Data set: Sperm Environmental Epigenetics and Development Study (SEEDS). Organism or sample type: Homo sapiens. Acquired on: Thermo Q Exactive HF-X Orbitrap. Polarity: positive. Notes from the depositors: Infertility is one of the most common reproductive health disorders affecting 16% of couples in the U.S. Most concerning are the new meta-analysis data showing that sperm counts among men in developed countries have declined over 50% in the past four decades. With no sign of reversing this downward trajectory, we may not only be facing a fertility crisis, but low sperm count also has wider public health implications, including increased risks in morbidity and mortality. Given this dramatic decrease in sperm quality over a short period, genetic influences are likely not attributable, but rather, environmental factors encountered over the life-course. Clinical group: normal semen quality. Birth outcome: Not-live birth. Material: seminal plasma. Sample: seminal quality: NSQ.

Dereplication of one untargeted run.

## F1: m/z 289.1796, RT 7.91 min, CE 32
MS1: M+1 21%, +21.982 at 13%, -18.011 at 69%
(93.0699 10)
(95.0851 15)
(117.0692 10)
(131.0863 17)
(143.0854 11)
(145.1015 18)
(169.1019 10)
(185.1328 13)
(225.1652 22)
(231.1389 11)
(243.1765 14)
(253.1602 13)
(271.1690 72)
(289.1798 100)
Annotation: Fragment formulas: 271.1690 C18H23O2+, 145.1015 C11H13+, 131.0863 C10H11+. Composition C18H25O3+; not identified further. (p = 0.98)

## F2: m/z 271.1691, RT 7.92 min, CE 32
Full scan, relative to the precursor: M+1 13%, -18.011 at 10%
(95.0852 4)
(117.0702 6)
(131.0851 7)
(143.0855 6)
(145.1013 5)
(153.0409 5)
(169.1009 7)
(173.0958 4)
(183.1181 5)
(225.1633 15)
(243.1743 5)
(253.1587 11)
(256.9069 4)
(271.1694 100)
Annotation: Fragment formulas: 253.1587 C18H21O+, 225.1633 C17H21+, 169.1009 C13H13+, 131.0851 C10H11+. Composition C18H23O2+; not identified further. (p = 0.99) Possibly an in-source product of F1.

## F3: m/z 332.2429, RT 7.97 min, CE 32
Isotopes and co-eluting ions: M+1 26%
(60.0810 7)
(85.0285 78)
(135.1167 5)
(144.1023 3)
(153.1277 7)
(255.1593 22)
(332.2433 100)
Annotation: Peaks explained: 255.1593 C14H23O4+, 85.0285 C4H5O2+. Fragments are those of a acylcarnitine. Mass fits CAR 10:0;O, C17H33NO5, as [M+H]+.

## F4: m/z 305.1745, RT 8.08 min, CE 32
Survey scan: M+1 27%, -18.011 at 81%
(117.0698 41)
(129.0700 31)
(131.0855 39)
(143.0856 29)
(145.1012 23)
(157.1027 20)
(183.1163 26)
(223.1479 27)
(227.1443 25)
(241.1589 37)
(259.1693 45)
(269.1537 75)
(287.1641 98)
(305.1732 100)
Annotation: Assigned ions: 287.1641 C18H23O3+, 269.1537 C18H21O2+, 259.1693 C17H23O2+. Composition C18H25O4+; not identified further. (p = 1.00)

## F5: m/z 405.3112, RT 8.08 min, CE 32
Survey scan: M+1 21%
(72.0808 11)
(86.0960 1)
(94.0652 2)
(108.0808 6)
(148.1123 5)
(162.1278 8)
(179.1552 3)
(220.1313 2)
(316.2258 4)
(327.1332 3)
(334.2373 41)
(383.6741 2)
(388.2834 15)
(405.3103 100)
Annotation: Fragments: 334.2373 C20H32NO3+, 72.0808 C4H10N+. Composition C24H41N2O3+; not identified further. (p = 0.98)

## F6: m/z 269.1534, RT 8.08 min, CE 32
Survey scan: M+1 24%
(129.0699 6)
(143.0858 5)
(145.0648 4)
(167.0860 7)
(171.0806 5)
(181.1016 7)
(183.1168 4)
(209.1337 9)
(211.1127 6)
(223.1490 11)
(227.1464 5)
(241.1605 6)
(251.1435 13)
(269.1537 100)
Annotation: Peaks explained: 251.1435 C18H19O+, 223.1490 C17H19+, 181.1016 C14H13+, 167.0860 C13H11+. Composition C18H21O2+; not identified further. (p = 0.99) May be an in-source fragment of F4.

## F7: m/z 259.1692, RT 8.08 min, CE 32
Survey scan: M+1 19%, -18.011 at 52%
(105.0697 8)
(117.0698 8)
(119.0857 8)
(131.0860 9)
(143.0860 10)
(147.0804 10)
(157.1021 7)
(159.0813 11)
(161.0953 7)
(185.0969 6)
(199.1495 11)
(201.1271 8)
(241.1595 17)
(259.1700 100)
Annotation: Composition C17H23O2+; not identified further. (p = 1.00) May be an in-source fragment of F4.

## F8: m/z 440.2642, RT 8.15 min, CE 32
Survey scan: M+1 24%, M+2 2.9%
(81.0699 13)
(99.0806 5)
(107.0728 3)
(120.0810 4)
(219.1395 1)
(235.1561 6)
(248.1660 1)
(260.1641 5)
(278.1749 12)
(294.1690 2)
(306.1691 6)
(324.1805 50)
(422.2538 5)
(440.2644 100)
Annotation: Main product ions: 324.1805 C17H26NO5+, 306.1691 C17H24NO4+, 278.1749 C16H24NO3+, 81.0699 C6H9+. Formula C23H37NO7 ([M+H]+), rings plus double bonds: 6. No structure assigned.

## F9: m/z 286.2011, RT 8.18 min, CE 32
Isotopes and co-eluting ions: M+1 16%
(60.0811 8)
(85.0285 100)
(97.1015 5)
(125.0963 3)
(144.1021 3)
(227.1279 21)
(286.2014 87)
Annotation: Fragment formulas: 227.1279 C12H19O4+, 97.1015 C7H13+, 85.0285 C4H5O2+, 60.0811 C3H10N+. Composition C15H28NO4+; not identified further. Class: Fatty Acyls. (p = 1.00)

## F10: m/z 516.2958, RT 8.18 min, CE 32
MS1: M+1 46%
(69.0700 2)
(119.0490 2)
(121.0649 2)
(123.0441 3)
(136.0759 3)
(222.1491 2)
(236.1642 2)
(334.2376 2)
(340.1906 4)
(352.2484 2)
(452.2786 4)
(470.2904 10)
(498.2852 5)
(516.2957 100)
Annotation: Main product ions: 498.2852 C29H40NO6+, 470.2904 C28H40NO5+, 452.2786 C28H38NO4+, 340.1906 C21H26NO3+. C29H42NO7+; most likely C29H41NO7 as [M+H]+. No structure assigned. (p = 0.94)

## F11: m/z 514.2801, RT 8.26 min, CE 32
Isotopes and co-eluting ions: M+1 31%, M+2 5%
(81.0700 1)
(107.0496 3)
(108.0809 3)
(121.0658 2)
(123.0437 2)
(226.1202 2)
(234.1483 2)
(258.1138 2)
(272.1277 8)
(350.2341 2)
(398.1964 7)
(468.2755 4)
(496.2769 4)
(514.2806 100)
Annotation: Main product ions: 468.2755 C28H38NO5+, 398.1964 C23H28NO5+, 272.1277 C16H18NO3+, 123.0437 C7H7O2+, 108.0809 C7H10N+, 107.0496 C7H7O+. Composition C29H40NO7+; not identified further. (p = 0.93)

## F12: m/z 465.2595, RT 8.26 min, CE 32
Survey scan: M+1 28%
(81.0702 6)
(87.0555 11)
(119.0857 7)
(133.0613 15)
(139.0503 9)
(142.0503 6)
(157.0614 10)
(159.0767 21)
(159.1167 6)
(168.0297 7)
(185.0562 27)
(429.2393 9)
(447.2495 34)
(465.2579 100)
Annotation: Main product ions: 447.2495 C24H35N2O6+, 185.0562 C7H9N2O4+, 159.0767 C6H11N2O3+, 157.0614 C6H9N2O3+, 133.0613 C4H9N2O3+, 87.0555 C3H7N2O+. Best ion formula, uncertain: C24H37N2O7+. (p = 0.77)

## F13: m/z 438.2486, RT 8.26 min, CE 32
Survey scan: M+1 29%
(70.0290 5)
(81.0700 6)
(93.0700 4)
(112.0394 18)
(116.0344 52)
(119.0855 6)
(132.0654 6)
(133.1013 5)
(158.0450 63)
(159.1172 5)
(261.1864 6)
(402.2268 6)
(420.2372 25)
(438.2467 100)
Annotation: Fragment formulas: 158.0450 C6H8NO4+, 116.0344 C4H6NO3+. Best ion formula, uncertain: C23H36NO7+. (p = 0.81)

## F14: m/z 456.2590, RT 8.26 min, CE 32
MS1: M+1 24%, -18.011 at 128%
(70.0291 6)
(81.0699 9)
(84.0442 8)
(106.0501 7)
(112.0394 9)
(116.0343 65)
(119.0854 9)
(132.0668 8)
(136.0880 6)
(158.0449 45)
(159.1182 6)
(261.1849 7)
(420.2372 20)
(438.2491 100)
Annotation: Assigned ions: 438.2491 C23H36NO7+, 116.0343 C4H6NO3+. Composition C23H38NO8+; not identified further. (p = 0.93)

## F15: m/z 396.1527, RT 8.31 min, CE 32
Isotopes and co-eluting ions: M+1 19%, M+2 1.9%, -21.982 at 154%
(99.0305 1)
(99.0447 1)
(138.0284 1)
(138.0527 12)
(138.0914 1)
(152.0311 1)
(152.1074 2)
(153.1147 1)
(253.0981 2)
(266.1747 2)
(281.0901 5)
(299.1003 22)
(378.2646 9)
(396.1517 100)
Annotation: C19H23N3NaO5+; most likely C19H23N3O5 as [M+Na]+. No structure assigned. (p = 0.96).
Chance of each structure for C19H23N3O5 [M+Na]+: O=C1CCC(C(=O)NC(Cc2ccccc2)C(=O)N2CCCC2C(=O)O)N1 0.48 | CC(C)CC(C(=O)N1CCCC1C(=O)O)n1c(O)nc2ccccc2c1=O 0.05 | something else 0.47

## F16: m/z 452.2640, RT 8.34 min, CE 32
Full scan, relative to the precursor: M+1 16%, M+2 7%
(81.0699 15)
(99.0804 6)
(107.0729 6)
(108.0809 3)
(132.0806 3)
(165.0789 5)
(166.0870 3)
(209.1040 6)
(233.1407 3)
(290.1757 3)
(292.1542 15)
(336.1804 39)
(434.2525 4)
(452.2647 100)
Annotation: Peaks explained: 336.1804 C18H26NO5+, 292.1542 C16H22NO4+, 99.0804 C6H11O+, 81.0699 C6H9+. Best ion formula, uncertain: C24H38NO7+. (p = 0.81)

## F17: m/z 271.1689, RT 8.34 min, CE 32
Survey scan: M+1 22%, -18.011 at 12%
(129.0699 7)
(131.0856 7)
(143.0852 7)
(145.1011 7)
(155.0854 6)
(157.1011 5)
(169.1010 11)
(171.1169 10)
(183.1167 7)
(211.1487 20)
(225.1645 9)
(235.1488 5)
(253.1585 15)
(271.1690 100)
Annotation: Fragments: 253.1585 C18H21O+, 211.1487 C16H19+, 169.1010 C13H13+. Composition C18H23O2+; not identified further. (p = 1.00)

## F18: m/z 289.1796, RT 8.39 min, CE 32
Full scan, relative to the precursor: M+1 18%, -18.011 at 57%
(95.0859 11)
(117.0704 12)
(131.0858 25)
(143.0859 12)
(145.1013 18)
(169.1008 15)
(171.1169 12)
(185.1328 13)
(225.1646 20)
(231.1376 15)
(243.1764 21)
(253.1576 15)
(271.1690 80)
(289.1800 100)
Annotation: Peaks explained: 271.1690 C18H23O2+, 231.1376 C15H19O2+, 225.1646 C17H21+, 169.1008 C13H13+, 145.1013 C11H13+, 131.0858 C10H11+. Composition C18H25O3+; not identified further. (p = 0.97)

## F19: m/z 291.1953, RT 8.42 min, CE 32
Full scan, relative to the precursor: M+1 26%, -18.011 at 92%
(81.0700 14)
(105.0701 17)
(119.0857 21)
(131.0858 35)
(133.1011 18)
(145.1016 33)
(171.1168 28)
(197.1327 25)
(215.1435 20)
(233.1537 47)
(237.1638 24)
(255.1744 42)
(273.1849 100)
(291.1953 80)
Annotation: Assigned ions: 273.1849 C18H25O2+, 255.1744 C18H23O+, 233.1537 C15H21O2+, 131.0858 C10H11+. Composition C18H27O3+; not identified further. (p = 0.99)

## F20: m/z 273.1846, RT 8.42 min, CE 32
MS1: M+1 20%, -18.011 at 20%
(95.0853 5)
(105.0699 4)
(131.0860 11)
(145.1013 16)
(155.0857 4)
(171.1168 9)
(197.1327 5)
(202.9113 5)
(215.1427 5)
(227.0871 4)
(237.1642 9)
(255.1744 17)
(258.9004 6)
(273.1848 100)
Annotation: Fragments: 255.1744 C18H23O+, 145.1013 C11H13+. Composition C18H25O2+; not identified further. (p = 1.00) Co-elutes with F19, which gives this ion as a fragment: possibly formed in the source.

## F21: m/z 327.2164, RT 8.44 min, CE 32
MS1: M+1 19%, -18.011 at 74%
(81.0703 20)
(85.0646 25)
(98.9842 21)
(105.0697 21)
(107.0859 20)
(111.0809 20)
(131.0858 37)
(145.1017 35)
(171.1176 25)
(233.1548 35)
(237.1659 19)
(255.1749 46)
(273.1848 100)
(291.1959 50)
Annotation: Fragments: 291.1959 C18H27O3+, 273.1848 C18H25O2+, 255.1749 C18H23O+, 131.0858 C10H11+. C18H31O5+; most likely C18H30O5 as [M+H]+. No structure assigned. (p = 0.92)

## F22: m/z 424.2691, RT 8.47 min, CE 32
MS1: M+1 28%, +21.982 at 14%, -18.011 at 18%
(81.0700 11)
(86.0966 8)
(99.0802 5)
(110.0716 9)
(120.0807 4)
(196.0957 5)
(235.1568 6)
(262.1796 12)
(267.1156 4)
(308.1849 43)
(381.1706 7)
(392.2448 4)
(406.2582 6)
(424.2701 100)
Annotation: Fragments: 308.1849 C17H26NO4+, 262.1796 C16H24NO2+, 81.0700 C6H9+. Best ion formula, uncertain: C23H38NO6+. (p = 0.83).
Chance of each structure for C23H37NO6 [M+H]+: Lappaconine, CCN1CC2(O)CCC(OC)C34C1C(CC23)C1(O)CC(OC)C2CC4C1(O)C2OC 0.10 | CCN1CC2(COC)CCC(O)C34C5CC6C(OC)CC(O)(C5C6O)C(O)(CC23)C14 0.09 | something else 0.81

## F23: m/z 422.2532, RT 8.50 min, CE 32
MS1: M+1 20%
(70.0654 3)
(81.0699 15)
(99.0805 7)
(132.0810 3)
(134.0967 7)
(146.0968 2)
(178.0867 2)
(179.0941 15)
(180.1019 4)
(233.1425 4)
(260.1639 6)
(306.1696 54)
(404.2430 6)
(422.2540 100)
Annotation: Assigned ions: 404.2430 C23H34NO5+, 306.1696 C17H24NO4+, 260.1639 C16H22NO2+, 134.0967 C9H12N+, 99.0805 C6H11O+, 81.0699 C6H9+. Best ion formula, uncertain: C23H36NO6+. (p = 0.51)

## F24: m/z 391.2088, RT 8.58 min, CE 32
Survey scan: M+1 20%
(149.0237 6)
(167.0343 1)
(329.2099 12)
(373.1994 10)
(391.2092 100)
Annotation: Fragment formulas: 373.1994 C20H30NaO5+, 329.2099 C19H30NaO3+, 167.0343 C8H7O4+, 149.0237 C8H5O3+. C20H32NaO6+; most likely C20H32O6 as [M+Na]+. No structure assigned. (p = 0.96)

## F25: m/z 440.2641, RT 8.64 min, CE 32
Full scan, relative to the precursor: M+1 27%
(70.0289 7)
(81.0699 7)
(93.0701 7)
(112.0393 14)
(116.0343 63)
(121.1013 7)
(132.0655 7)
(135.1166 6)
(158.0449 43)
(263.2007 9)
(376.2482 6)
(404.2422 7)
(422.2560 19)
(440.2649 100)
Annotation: Fragment formulas: 404.2422 C23H34NO5+, 263.2007 C17H27O2+, 158.0449 C6H8NO4+, 116.0343 C4H6NO3+, 112.0393 C5H6NO2+, 93.0701 C7H9+. Best ion formula, uncertain: C23H38NO7+. (p = 0.86)

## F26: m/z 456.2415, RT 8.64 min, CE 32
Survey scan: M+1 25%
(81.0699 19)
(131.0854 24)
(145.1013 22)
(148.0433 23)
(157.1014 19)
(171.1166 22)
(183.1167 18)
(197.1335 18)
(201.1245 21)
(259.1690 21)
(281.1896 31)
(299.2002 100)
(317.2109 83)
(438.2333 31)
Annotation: Fragment formulas: 317.2109 C20H29O3+, 299.2002 C20H27O2+, 281.1896 C20H25O+, 148.0433 C5H10NO2S+, 145.1013 C11H13+, 131.0854 C10H11+. Composition C23H38NO6S+; not identified further. (p = 0.99)

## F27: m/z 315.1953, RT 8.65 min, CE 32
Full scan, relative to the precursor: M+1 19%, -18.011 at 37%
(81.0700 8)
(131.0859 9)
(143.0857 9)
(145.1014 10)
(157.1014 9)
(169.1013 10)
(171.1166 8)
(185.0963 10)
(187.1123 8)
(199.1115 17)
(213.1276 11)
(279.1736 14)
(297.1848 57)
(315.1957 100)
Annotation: Assigned ions: 297.1848 C20H25O2+, 279.1736 C20H23O+, 213.1276 C15H17O+, 199.1115 C14H15O+, 169.1013 C13H13+, 145.1014 C11H13+. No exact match. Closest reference: prostaglandin J2, CCCCCC(O)C=CC1=C(C=CCCCCC(=O)O)CCC1=O ([M+H-H2O]+ 317.2111), shifted by -2.0157 (-H2). 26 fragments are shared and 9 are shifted. Ion formula C20H27O3+. Treat the relationship as a lead only.

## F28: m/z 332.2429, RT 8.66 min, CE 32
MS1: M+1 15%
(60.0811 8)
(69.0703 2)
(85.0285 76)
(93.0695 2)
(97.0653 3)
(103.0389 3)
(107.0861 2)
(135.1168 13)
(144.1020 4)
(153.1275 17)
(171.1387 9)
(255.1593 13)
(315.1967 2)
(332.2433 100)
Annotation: Peaks explained: 255.1593 C14H23O4+, 153.1275 C10H17O+, 135.1168 C10H15+, 85.0285 C4H5O2+. [M+H]+ of CAR 10:0;O, C17H33NO5 (rule-based lipid annotation).

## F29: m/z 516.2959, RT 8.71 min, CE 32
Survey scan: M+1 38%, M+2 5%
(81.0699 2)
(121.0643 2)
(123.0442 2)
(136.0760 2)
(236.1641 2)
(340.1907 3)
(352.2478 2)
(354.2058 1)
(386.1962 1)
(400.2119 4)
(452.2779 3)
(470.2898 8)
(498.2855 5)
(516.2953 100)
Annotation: Assigned ions: 498.2855 C29H40NO6+, 470.2898 C28H40NO5+, 400.2119 C23H30NO5+. C29H42NO7+; most likely C29H41NO7 as [M+H]+. No structure assigned. (p = 0.92)

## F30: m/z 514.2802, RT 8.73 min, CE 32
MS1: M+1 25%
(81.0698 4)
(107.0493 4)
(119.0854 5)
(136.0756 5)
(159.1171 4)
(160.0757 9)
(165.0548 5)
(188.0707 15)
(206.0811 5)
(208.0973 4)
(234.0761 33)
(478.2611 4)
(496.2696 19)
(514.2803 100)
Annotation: Main product ions: 496.2696 C29H38NO6+, 234.0761 C12H12NO4+, 188.0707 C11H10NO2+, 160.0757 C10H10NO+. Best ion formula, uncertain: C29H40NO7+. (p = 0.77)

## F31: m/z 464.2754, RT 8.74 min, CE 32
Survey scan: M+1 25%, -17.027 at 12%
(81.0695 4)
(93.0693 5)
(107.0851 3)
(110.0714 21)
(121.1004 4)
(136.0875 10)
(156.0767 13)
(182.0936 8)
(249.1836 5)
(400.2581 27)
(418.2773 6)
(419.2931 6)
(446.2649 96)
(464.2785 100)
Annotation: Fragments: 446.2649 C24H36N3O5+, 156.0767 C6H10N3O2+, 136.0875 C7H10N3+, 110.0714 C5H8N3+. C24H38N3O6+; most likely C24H37N3O6 as [M+H]+. No structure assigned. (p = 0.91)

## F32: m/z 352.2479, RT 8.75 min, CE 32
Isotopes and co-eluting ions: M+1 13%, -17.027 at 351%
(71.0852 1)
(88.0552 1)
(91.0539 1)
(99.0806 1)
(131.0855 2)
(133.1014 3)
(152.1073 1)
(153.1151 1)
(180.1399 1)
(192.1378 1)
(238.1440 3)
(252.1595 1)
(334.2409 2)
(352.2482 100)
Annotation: Fragment formulas: 238.1440 C13H20NO3+, 133.1014 C10H13+, 131.0855 C10H11+. Composition C20H34NO4+; not identified further. (p = 0.99)

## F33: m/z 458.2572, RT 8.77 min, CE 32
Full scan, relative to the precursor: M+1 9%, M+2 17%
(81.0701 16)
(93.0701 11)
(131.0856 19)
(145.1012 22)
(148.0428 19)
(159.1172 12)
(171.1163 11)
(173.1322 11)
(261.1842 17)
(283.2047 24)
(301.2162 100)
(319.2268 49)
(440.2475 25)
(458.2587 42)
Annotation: Fragment formulas: 440.2475 C23H38NO5S+, 319.2268 C20H31O3+, 301.2162 C20H29O2+, 148.0428 C5H10NO2S+, 145.1012 C11H13+, 131.0856 C10H11+. Composition C23H40NO6S+; not identified further. (p = 0.99)
